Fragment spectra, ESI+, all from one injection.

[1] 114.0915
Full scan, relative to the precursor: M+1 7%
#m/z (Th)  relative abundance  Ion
55.0180  6  C3H3O+ (loss of C3H9N)
55.0545  7  C4H7+ (loss of C2H5NO)
67.0547  20  C5H7+ (loss of CH5NO)
68.0497  17  C4H6N+ (loss of C2H6O)
69.0703  115  C5H9+ (loss of CH3NO)
70.0654  11  C4H8N+ (loss of C2H4O)
71.0495  8  C4H7O+ (loss of C2H5N)
72.0811  13  C4H10N+ (loss of C2H2O)
79.0547  128  C6H7+ (loss of H2O + NH3)
81.0575  7
84.0812  7  C5H10N+ (loss of CH2O)
86.0967  15  C5H12N+ (loss of CO)
95.0497  20
96.0812  72  C6H10N+ (loss of H2O)
97.0653  22  C6H9O+ (loss of NH3)
105.0450  5
114.0919  999  C6H12NO+ precursor
Annotation: The ion is C6H12NO+. (p = 1.00). Observed at 9.5 min. Energy setting: 35.

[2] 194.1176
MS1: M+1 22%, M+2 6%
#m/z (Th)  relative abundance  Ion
58.0654  269  C3H8N+
59.0495  536  C3H7O+
68.9910  117
107.0494  369  C7H7O+ (loss of C4H9NO)
110.0717  133
117.8345  114
128.8620  107
135.0447  999  C8H7O2+ (loss of C3H9N)
149.9771  138
149.9944  180
150.0030  155
150.0122  143
160.0070  128
169.8262  109
179.1058  108
194.1182  863  C11H16NO2+ precursor
Annotation: The ion is C11H16NO2+. (p = 1.00). Observed at 9.5 min. Energy setting: 35.
Possible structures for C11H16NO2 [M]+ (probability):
- (4-carboxyphenyl)methyl-trimethylazanium, C[N+](C)(C)Cc1ccc(C(=O)O)cc1, p=30%
- none of these, p=70%

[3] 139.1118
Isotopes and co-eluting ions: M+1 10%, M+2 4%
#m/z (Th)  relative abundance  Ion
53.9659  87
69.0339  999  C4H5O+ (loss of C5H10)
93.0449  100
94.9298  151
139.1123  529  C9H15O+ precursor
Annotation: The ion is C9H15O+. (p = 0.98). Observed at 9.4 min. Energy setting: 35.
Possible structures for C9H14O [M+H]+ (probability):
- Isophorone, CC1=CC(=O)CC(C)(C)C1, p=12%
- 2-pentylfuran, CCCCCc1ccco1, p=5%
- none of these, p=83%

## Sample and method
Sample origin: Vibrio cholerae
Acquired on: Thermo Fusion Orbitrap
Strain: N16961 background
Method: hilic pos
Material: bacterial cells
Genotype: wild type
This injection: sample source: Bacterial origin
Study: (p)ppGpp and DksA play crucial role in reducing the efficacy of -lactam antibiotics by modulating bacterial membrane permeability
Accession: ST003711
